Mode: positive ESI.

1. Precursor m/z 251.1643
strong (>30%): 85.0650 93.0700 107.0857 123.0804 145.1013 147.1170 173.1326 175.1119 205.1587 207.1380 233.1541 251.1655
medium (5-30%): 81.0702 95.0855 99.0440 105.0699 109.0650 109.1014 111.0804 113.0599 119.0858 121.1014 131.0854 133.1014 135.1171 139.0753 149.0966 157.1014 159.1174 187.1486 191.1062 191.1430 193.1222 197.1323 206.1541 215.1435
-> Ion formula C15H23O3+; adduct and structure open. Retention 514 s.
Fragment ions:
- 251.1655 precursor
- 233.1541 C15H21O2+ loss of H2O
- 215.1435 C15H19O+ loss of 2 H2O
- 207.1380 C13H19O2+ loss of C2H4O
- 205.1587 C14H21O+ loss of CH2O2
- 197.1323 C15H17+ loss of 3 H2O
- 193.1222 C12H17O2+ loss of C3H6O
- 191.1430 C13H19O+ loss of C2H4O2
- 191.1062 C12H15O2+ loss of C3H8O
- 187.1486 C14H19+ loss of CH2O2 + H2O
- 175.1119 C12H15O+ loss of C3H8O2
- 173.1326 C13H17+ loss of C2H6O3
- 159.1174 C12H15+ loss of C3H8O3
- 157.1014 C12H13+ loss of C3H10O3
- 149.0966 C10H13O+
- 147.1170 C11H15+
- 145.1013 C11H13+
- 139.0753 C8H11O2+
- 135.1171 C10H15+
- 133.1014 C10H13+
- 131.0854 C10H11+
- 123.0804 C8H11O+
- 121.1014 C9H13+
- 119.0858 C9H11+
- 113.0599 C6H9O2+
- 111.0804 C7H11O+
- 109.1014 C8H13+
- 109.0650 C7H9O+
- 107.0857 C8H11+
- 105.0699 C8H9+
- 99.0440 C5H7O2+
- 95.0855 C7H11+
- 93.0700 C7H9+
- 85.0650 C5H9O+
- 81.0702 C6H9+

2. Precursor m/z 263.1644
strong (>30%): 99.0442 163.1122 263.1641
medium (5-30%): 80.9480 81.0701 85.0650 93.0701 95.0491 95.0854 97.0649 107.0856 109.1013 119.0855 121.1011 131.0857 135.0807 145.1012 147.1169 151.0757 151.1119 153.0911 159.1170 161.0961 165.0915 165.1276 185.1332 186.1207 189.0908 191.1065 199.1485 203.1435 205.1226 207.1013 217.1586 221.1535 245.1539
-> Ion formula C16H23O3+; adduct and structure open. Retention 515 s.
Fragment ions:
- 263.1641 precursor
- 245.1539 C16H21O2+ loss of H2O
- 221.1535 C14H21O2+ loss of C2H2O
- 217.1586 C15H21O+ loss of CH2O2
- 207.1013 C12H15O3+ loss of C4H8
- 205.1226 C13H17O2+ loss of C3H6O
- 203.1435 C14H19O+ loss of C2H4O2
- 199.1485 C15H19+ loss of CH2O2 + H2O
- 191.1065 C12H15O2+ loss of C4H8O
- 189.0908 C12H13O2+ loss of C4H10O
- 185.1332 C14H17+ loss of C2H6O3
- 165.1276 C11H17O+ loss of C5H6O2
- 165.0915 C10H13O2+ loss of C6H10O
- 163.1122 C11H15O+
- 161.0961 C11H13O+
- 159.1170 C12H15+
- 153.0911 C9H13O2+
- 151.1119 C10H15O+
- 151.0757 C9H11O2+
- 147.1169 C11H15+
- 145.1012 C11H13+
- 135.0807 C9H11O+
- 131.0857 C10H11+
- 121.1011 C9H13+
- 119.0855 C9H11+
- 109.1013 C8H13+
- 107.0856 C8H11+
- 99.0442 C5H7O2+
- 97.0649 C6H9O+
- 95.0854 C7H11+
- 95.0491 C6H7O+
- 93.0701 C7H9+
- 85.0650 C5H9O+
- 81.0701 C6H9+

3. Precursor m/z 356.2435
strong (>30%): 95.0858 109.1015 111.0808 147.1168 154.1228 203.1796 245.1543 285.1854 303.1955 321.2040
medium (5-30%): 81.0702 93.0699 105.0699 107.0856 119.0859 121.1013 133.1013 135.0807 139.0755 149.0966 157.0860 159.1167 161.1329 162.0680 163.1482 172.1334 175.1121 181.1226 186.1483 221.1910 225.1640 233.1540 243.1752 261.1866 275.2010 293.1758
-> Ion formula C19H34NO5+; adduct and structure open. Retention 516 s.
Fragment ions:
- 303.1955 C19H27O3+ loss of 2 H2O + NH3
- 293.1758 C17H25O4+ loss of C2H9NO
- 285.1854 C19H25O2+ loss of H9NO3
- 275.2010 C18H27O2+ loss of CH7NO3
- 245.1543 C16H21O2+
- 243.1752 C17H23O+
- 225.1640 C17H21+
- 221.1910 C15H25O+
- 203.1796 C15H23+
- 186.1483 C10H20NO2+
- 181.1226 C11H17O2+
- 175.1121 C12H15O+
- 172.1334 C9H18NO2+
- 163.1482 C12H19+
- 162.0680 C10H10O2+•
- 161.1329 C12H17+
- 159.1167 C12H15+
- 157.0860 C8H13O3+
- 154.1228 C9H16NO+
- 149.0966 C10H13O+
- 147.1168 C11H15+
- 139.0755 C8H11O2+
- 135.0807 C9H11O+
- 133.1013 C10H13+
- 121.1013 C9H13+
- 119.0859 C9H11+
- 111.0808 C7H11O+
- 109.1015 C8H13+
- 107.0856 C8H11+
- 105.0699 C8H9+
- 95.0858 C7H11+
- 93.0699 C7H9+
- 81.0702 C6H9+

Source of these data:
Source given for the study: environmental samples
MS platform: Q Exactive
Study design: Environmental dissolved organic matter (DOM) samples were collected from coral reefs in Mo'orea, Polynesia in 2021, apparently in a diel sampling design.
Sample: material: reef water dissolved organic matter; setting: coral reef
Data set: Moorea2021 Diel PearlJam Recharge
